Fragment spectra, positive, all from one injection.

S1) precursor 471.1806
#1 MZ 189.054 INT 100 C11H9O3+
#2 MZ 471.183 INT 87 C29H27O6+ precursor
#3 MZ 175.039 INT 31 C10H7O3+
#4 MZ 236.150 INT 20
#5 MZ 229.087 INT 20 C14H13O3+
#6 MZ 269.118 INT 18 C17H17O3+
#7 MZ 203.071 INT 13 C12H11O3+
#8 MZ 190.058 INT 11
#9 MZ 255.102 INT 11 C16H15O3+
#10 MZ 131.049 INT 10 C9H7O+
#11 MZ 215.070 INT 7 C13H11O3+
#12 MZ 213.054 INT 7 C13H9O3+
#13 MZ 283.130 INT 7
#14 MZ 241.088 INT 6
-> Likely formula C29H26O6 ([M+H]+, ion C29H27O6+). (p = 0.90). RT 7.0 min.

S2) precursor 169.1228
#1 MZ 85.065 INT 100 C5H9O+ loss of C5H8O
#2 MZ 169.123 INT 48 C10H17O2+ precursor
#3 MZ 162.009 INT 13
#4 MZ 86.965 INT 10
#5 MZ 142.066 INT 10
#6 MZ 86.070 INT 9
-> The ion is C10H17O2+. (p = 0.94). RT 7.6 min.

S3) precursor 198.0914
#1 MZ 198.091 INT 100 C13H12NO+ precursor
#2 MZ 170.096 INT 60 C12H12N+ loss of CO
#3 MZ 183.068 INT 48 C12H9NO+•
#4 MZ 155.081 INT 22
#5 MZ 158.060 INT 13 C10H8NO+ loss of C3H4
#6 MZ 143.085 INT 13 C11H11+ loss of C2HNO
#7 MZ 153.072 INT 11
#8 MZ 171.103 INT 7
#9 MZ 185.048 INT 7
#10 MZ 128.061 INT 6 C10H8+•
#11 MZ 156.076 INT 6
#12 MZ 142.066 INT 6
#13 MZ 168.081 INT 5 C12H10N+ loss of CH2O
#14 MZ 180.082 INT 5
-> The ion is C13H12NO+. (p = 0.99). RT 7.1 min.

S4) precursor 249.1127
#1 MZ 249.113 INT 100 C14H17O4+ precursor
#2 MZ 231.101 INT 16 C14H15O3+ loss of H2O
#3 MZ 219.066 INT 7
#4 MZ 207.103 INT 6
#5 MZ 161.059 INT 6 C10H9O2+ loss of C4H8O2
#6 MZ 201.056 INT 4
#7 MZ 189.055 INT 4 C11H9O3+ loss of C3H8O
#8 MZ 195.066 INT 4 C10H11O4+ loss of C4H6
#9 MZ 207.069 INT 4
#10 MZ 189.091 INT 3 C12H13O2+ loss of C2H4O2
#11 MZ 234.088 INT 3 C13H14O4+•
#12 MZ 177.055 INT 3 C10H9O3+ loss of C4H8O
#13 MZ 133.064 INT 2
#14 MZ 213.090 INT 2 C14H13O2+ loss of 2 H2O
-> Likely formula C14H16O4 ([M+H]+, ion C14H17O4+). (p = 0.98). RT 7.1 min.

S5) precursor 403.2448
#1 MZ 403.246 INT 100 C22H36NaO5+ precursor
#2 MZ 343.225 INT 18 C20H32NaO3+ loss of C2H4O2
#3 MZ 161.132 INT 6 C12H17+
#4 MZ 119.086 INT 3 C9H11+
#5 MZ 344.229 INT 3
#6 MZ 145.102 INT 3 C11H13+
#7 MZ 81.031 INT 2 C3H6NaO+
#8 MZ 241.153 INT 2
#9 MZ 125.056 INT 2 C5H10NaO2+
#10 MZ 133.101 INT 2 C10H13+
#11 MZ 159.115 INT 1
#12 MZ 201.163 INT 1 C15H21+
#13 MZ 81.069 INT 1 C6H9+
#14 MZ 229.085 INT 1
-> Likely formula C22H36O5 ([M+Na]+, ion C22H36NaO5+). (p = 0.98). RT 7.5 min.

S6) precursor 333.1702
#1 MZ 189.055 INT 100 C11H9O3+
#2 MZ 231.102 INT 25 C14H15O3+
#3 MZ 131.049 INT 16 C9H7O+
#4 MZ 190.058 INT 11
#5 MZ 232.105 INT 4
-> Likely formula C19H24O5 ([M+H]+, ion C19H25O5+). (p = 1.00). RT 6.9 min.

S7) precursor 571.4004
#1 MZ 571.401 INT 100 C35H55O6+ precursor
#2 MZ 451.321 INT 40 C30H43O3+
#3 MZ 553.390 INT 29 C35H53O5+ loss of H2O
#4 MZ 381.282 INT 28
#5 MZ 363.271 INT 27
#6 MZ 433.313 INT 22
#7 MZ 469.334 INT 21
#8 MZ 483.348 INT 20 C31H47O4+ loss of C4H8O2
#9 MZ 299.165 INT 15 C19H23O3+
#10 MZ 201.164 INT 14 C15H21+
#11 MZ 554.393 INT 12
#12 MZ 452.325 INT 12
#13 MZ 173.134 INT 11
#14 MZ 121.101 INT 11 C9H13+
-> The ion is C35H55O6+. (p = 0.99). RT 7.2 min.

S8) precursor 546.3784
#1 MZ 397.274 INT 100 C26H37O3+
#2 MZ 398.276 INT 41
#3 MZ 491.313 INT 32
#4 MZ 268.170 INT 26 C18H22NO+
#5 MZ 469.331 INT 21 C30H45O4+ loss of C2H7NO2
#6 MZ 266.155 INT 15 C18H20NO+
#7 MZ 212.107 INT 10 C14H14NO+
#8 MZ 379.264 INT 9
#9 MZ 109.064 INT 8 C7H9O+
#10 MZ 196.111 INT 8
#11 MZ 198.127 INT 8 C14H16N+
#12 MZ 470.337 INT 7
#13 MZ 399.284 INT 7
#14 MZ 265.084 INT 7
-> The ion is C32H52NO6+. (p = 0.99). RT 7.5 min.

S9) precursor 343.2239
#1 MZ 123.042 INT 100 C5H8NaO2+
#2 MZ 243.172 INT 73 C15H24NaO+
#3 MZ 343.225 INT 38 C20H32NaO3+ precursor
#4 MZ 81.031 INT 21 C3H6NaO+
#5 MZ 163.150 INT 13
#6 MZ 244.175 INT 12
#7 MZ 81.070 INT 8 C6H9+
#8 MZ 341.207 INT 7
#9 MZ 147.116 INT 6 C11H15+
#10 MZ 261.183 INT 5 C15H26NaO2+ loss of C5H6O
#11 MZ 121.103 INT 4
#12 MZ 203.179 INT 4
#13 MZ 109.102 INT 4
#14 MZ 124.048 INT 4
-> Likely formula C20H32O3 ([M+Na]+, ion C20H32NaO3+). (p = 0.96). RT 7.7 min.

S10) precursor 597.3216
#1 MZ 299.165 INT 100 C19H23O3+
#2 MZ 187.039 INT 65 C11H7O3+
#3 MZ 243.102 INT 30 C15H15O3+
#4 MZ 300.168 INT 16
#5 MZ 188.042 INT 7
#6 MZ 244.106 INT 4
#7 MZ 131.048 INT 4
-> The ion is C38H45O6+. (p = 0.99). RT 7.2 min.

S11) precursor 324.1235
#1 MZ 324.123 INT 100 C19H18NO4+ precursor
#2 MZ 294.076 INT 34 C17H12NO4+ loss of C2H6
#3 MZ 281.075 INT 9
#4 MZ 295.079 INT 8
#5 MZ 309.098 INT 6 C18H15NO4+•
#6 MZ 297.112 INT 6 C18H17O4+ loss of HCN
#7 MZ 239.069 INT 6 C15H11O3+ loss of C4H7NO
#8 MZ 285.113 INT 4 C17H17O4+ loss of C2HN
#9 MZ 282.080 INT 4
#10 MZ 271.098 INT 4 C19H13NO+•
#11 MZ 259.096 INT 4 C15H15O4+ loss of C4H3N
#12 MZ 241.050 INT 3 C14H9O4+ loss of C5H9N
#13 MZ 268.058 INT 3
#14 MZ 306.113 INT 3 C19H16NO3+ loss of H2O
-> The ion is C19H18NO4+. (p = 0.96). RT 7.0 min.

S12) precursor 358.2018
#1 MZ 256.134 INT 100 C16H18NO2+
#2 MZ 226.086 INT 18 C14H12NO2+
#3 MZ 224.107 INT 13 C15H14NO+
#4 MZ 257.136 INT 12
#5 MZ 314.147 INT 10
#6 MZ 358.201 INT 6 C21H28NO4+ precursor
#7 MZ 202.092 INT 5
#8 MZ 227.089 INT 4
#9 MZ 258.152 INT 4
#10 MZ 241.111 INT 3
#11 MZ 216.034 INT 3
-> The ion is C21H28NO4+. Another ion of the same compound would help confirm this. (p = 0.93). RT 7.4 min.

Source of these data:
Sample origin: Citrus sinensis
Acquired on: maXis 4G
Preparation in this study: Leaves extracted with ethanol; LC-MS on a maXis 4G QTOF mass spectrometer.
Run details: material: leaf; extract: ethanol; method: maXis 4G LC-MS
Data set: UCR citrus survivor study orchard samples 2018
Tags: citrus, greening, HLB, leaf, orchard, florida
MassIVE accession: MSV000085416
